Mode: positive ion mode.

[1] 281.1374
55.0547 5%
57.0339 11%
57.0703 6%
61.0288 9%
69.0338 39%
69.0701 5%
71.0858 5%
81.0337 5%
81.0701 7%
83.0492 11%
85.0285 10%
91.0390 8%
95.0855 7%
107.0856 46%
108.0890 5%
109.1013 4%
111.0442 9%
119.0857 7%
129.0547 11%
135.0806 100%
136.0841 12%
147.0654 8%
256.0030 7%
Composition C15H21O5+; not identified further. Observed at 4.9 min.
Structure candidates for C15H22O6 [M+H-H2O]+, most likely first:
- 0.27 Cc1ccc(C2OC(CO)C(O)C(C(O)CO)O2)cc1C
- 0.09 Cc1ccc(C2OCC(O)C(C(O)C(O)CO)O2)cc1C
- 0.07 Cc1ccc(C2OCC(O)C(C(O)C(O)CO)O2)c(C)c1
- 0.57 other

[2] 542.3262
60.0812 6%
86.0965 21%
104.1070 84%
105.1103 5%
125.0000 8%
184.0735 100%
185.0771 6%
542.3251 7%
Fragments: 184.0735 C5H15NO4P+, 125.0000 C2H6O4P+, 104.1070 C5H14NO+, 86.0965 C5H12N+, 60.0812 C3H10N+. Level 3: LPC 20:5 | C28H48NO7P | [M+H]+. Observed at 5.0 min.

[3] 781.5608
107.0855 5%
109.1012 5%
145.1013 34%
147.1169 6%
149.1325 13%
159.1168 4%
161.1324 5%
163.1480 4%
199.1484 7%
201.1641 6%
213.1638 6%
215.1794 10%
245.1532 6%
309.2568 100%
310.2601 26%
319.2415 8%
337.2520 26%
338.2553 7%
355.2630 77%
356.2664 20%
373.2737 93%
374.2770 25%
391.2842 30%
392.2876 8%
Fragment formulas: 373.2737 C24H37O3+, 355.2630 C24H35O2+, 309.2568 C23H33+, 145.1013 C11H13+. Composition C48H77O8+; not identified further. Class: Steroids and steroid derivatives. Observed at 4.8 min.

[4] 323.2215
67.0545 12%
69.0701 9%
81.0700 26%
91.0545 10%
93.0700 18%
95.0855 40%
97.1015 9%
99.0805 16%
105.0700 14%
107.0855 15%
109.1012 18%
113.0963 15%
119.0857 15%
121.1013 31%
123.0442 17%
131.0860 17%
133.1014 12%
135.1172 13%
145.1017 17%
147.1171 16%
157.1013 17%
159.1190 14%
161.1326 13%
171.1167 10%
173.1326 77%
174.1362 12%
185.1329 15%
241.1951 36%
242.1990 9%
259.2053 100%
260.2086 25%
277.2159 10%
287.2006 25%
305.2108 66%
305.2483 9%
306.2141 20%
Peaks explained: 305.2108 C19H29O3+, 259.2053 C18H27O+, 241.1951 C18H25+, 173.1326 C13H17+, 121.1013 C9H13+, 95.0855 C7H11+. C19H31O4+; most likely C19H30O4 as [M+H]+. No structure assigned. Observed at 5.0 min.

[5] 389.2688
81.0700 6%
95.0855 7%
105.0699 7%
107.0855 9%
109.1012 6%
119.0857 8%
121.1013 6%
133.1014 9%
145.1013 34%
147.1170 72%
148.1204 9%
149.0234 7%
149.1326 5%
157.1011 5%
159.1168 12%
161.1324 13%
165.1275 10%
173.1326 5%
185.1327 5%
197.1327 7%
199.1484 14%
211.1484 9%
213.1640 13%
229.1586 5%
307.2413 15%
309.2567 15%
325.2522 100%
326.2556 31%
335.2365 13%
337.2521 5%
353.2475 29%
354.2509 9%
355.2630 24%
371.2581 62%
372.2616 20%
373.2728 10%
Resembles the [M+H-H2O]+ spectrum of 12-Ketolithocholic acid (CC(CCC(=O)O)C1CCC2C3CCC4CC(O)CCC4(C)C3CC(=O)C12C, m/z 373.2737); the precursor differs by +O. That gives C24H37O4+. Treat the relationship as a lead only. Observed at 4.9 min.

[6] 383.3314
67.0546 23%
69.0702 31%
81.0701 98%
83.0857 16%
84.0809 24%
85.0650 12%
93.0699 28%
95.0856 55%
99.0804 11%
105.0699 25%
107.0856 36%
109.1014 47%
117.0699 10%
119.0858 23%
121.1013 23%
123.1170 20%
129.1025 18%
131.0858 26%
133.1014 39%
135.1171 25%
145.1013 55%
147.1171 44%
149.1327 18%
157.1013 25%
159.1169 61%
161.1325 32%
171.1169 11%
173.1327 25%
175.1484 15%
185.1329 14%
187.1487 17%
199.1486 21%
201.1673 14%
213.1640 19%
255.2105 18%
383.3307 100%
Formula only (level 4): ion C27H43O+; adduct uncertain. Observed at 4.9 min.

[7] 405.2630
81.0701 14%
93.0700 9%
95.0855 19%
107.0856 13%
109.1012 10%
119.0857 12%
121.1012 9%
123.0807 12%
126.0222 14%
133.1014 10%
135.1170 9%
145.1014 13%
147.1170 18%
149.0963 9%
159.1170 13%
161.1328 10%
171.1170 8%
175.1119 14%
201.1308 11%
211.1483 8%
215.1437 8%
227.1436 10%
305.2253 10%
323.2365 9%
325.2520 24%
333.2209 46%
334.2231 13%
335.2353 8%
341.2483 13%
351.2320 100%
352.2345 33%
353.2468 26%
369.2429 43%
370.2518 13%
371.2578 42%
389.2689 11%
Main product ions: 369.2429 C24H33O3+, 351.2320 C24H31O2+, 333.2209 C24H29O+. C24H37O5+; most likely C24H36O5 as [M+H]+. No structure assigned. Observed at 4.8 min.
Structure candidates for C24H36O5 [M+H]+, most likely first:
- 0.12 7beta-hydroxy-3,12-dioxo-5beta-cholan-24-oate, CC(CCC(=O)O)C1CCC2C3C(O)CC4CC(=O)CCC4(C)C3CC(=O)C12C
- 0.04 3alpha,12alpha-Dihydroxy-6-oxo-5beta-chol-7-en-24-oic Acid, CC(CCC(=O)O)C1CCC2C3=CC(=O)C4CC(O)CCC4(C)C3CC(O)C21C
- 0.84 other

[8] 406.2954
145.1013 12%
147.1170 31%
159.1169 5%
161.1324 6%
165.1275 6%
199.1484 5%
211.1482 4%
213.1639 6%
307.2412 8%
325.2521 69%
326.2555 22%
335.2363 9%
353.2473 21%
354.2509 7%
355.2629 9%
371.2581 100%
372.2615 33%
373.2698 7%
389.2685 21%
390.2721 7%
C24H40NO4+; most likely C24H36O4 as [M+NH4]+. No structure assigned. Observed at 4.9 min.
Structure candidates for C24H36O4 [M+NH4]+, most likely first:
- 0.45 3,12-Diketocholanic acid, CC(CCC(=O)O)C1CCC2C3CCC4CC(=O)CCC4(C)C3CC(=O)C12C
- 0.07 3,7-Diketocholanic acid, CC(CCC(=O)O)C1CCC2C3C(=O)CC4CC(=O)CCC4(C)C3CCC12C
- 0.48 other

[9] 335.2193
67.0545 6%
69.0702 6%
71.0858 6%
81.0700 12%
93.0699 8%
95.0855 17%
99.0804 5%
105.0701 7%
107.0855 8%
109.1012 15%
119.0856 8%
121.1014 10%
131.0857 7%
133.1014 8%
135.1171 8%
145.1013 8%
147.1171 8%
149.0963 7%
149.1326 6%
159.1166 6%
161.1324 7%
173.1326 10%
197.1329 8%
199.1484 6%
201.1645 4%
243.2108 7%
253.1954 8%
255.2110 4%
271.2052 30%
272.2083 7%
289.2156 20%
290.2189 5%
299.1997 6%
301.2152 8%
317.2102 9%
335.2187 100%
The precursor loses H2O (water) to 317.2102, CH2O2 (formic acid (or H2O + CO)) to 289.2156. C20H30O4, [M+H]+: C=CC1(C)CC(O)C2(CCC3C(C)(C(=O)O)CCCC3(C)C2=O)C1 or an isomer (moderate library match). Observed at 5.0 min.

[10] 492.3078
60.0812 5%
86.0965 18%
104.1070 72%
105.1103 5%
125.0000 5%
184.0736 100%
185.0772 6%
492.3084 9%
Fragments are those of a lysophosphatidylcholine. Mass fits LPC 16:2, C24H46NO7P, as [M+H]+. Observed at 4.9 min.

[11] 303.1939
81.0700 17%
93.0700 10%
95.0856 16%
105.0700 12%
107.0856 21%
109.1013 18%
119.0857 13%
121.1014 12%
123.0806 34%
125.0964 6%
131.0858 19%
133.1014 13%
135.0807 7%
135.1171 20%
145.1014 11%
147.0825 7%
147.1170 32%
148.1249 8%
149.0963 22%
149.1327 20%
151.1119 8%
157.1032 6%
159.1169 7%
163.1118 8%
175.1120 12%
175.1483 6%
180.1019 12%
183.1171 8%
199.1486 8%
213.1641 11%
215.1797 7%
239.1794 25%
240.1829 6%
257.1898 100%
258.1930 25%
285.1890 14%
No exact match. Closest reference: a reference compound, C=C1CCC2C(C)(C(=O)O)CCCC2(C)C1CCC(=CCO)CO ([M+H-H2O]+ 319.2268), shifted by -16.0313 (-CH4). That gives C19H27O3+. The link is tentative. Observed at 4.8 min.

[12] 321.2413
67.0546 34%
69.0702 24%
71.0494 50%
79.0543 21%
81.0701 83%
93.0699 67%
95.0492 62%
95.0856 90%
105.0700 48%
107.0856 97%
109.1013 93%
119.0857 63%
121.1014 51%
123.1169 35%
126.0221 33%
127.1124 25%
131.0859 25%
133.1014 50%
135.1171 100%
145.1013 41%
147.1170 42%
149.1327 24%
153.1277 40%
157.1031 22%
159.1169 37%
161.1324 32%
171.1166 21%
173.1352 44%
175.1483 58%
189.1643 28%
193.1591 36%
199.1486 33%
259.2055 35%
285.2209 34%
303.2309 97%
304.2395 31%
Peaks explained: 303.2309 C20H31O2+, 135.1171 C10H15+, 109.1013 C8H13+, 107.0856 C8H11+, 95.0856 C7H11+, 81.0701 C6H9+. C20H33O3+; most likely C20H32O3 as [M+H]+. No structure assigned. Observed at 4.8 min.

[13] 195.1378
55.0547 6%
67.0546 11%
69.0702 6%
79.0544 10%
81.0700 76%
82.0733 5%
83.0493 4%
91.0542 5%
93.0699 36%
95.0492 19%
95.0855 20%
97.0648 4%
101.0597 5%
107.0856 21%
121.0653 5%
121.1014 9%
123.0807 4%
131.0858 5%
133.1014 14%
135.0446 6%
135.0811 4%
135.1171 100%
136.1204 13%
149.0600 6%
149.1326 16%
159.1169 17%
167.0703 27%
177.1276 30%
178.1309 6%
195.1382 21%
Assigned ions: 177.1276 C12H17O+, 135.1171 C10H15+, 107.0856 C8H11+, 95.0855 C7H11+, 93.0699 C7H9+, 81.0700 C6H9+. Composition C12H19O2+; not identified further. Class: Lactones. Observed at 5.0 min.

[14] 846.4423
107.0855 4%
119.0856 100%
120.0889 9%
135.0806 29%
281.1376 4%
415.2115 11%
No annotation. Observed at 4.9 min.

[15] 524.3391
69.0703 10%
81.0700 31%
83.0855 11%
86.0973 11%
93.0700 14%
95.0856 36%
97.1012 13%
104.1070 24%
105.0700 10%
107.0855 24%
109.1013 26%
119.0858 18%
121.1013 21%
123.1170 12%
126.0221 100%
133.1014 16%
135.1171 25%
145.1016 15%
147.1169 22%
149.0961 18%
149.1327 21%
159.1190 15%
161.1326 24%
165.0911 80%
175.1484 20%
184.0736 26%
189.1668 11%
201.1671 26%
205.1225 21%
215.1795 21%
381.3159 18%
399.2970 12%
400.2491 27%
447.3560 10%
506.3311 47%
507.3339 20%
Composition C29H50NO5S+; not identified further. Observed at 4.9 min.

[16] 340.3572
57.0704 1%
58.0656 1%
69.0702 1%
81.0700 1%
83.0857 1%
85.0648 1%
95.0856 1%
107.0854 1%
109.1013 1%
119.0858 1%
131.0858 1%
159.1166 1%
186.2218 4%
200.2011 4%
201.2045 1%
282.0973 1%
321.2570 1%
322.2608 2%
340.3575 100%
Composition C22H46NO+; not identified further. Observed at 5.0 min.
Structure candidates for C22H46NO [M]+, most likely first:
- 0.12 CCCCCCCCCC[N+](C)(C)CCCCCCCCC(C)=O (in silico)
- 0.88 other

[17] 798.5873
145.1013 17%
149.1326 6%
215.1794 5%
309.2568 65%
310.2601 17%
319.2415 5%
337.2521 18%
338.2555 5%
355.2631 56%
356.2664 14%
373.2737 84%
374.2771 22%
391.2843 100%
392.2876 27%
Composition C48H80NO8+; not identified further. This ion alone may not settle the call. Observed at 4.8 min.

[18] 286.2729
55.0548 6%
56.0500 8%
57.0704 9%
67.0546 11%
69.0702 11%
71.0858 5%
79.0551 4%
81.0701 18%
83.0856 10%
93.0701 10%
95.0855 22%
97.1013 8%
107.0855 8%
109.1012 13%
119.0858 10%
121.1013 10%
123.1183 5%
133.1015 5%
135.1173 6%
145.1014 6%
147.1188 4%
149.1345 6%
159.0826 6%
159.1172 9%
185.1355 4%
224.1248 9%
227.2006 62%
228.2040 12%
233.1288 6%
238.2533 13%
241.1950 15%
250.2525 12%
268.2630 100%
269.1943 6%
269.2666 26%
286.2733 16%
C17H36NO2+; most likely C17H35NO2 as [M+H]+. No structure assigned. Observed at 4.8 min.

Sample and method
Organism or sample type: Mus musculus
Acquired on: Q-Exactive
Preparation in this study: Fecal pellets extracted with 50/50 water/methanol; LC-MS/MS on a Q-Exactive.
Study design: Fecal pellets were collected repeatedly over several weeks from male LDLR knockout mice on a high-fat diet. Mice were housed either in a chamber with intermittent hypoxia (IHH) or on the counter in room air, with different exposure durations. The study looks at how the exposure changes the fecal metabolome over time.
Sample: setting: On counter; dose: 8 weeks; cage: 4; medium: high-fat diet; genotype: LDLR knockout; treatment: room air control; latitude and longitude as deposited: 32.84 N, 117.26 W; material: feces; extract: 50/50 water/methanol; time: collection 10
Dataset: Mouse Fecal Metabolites
Repository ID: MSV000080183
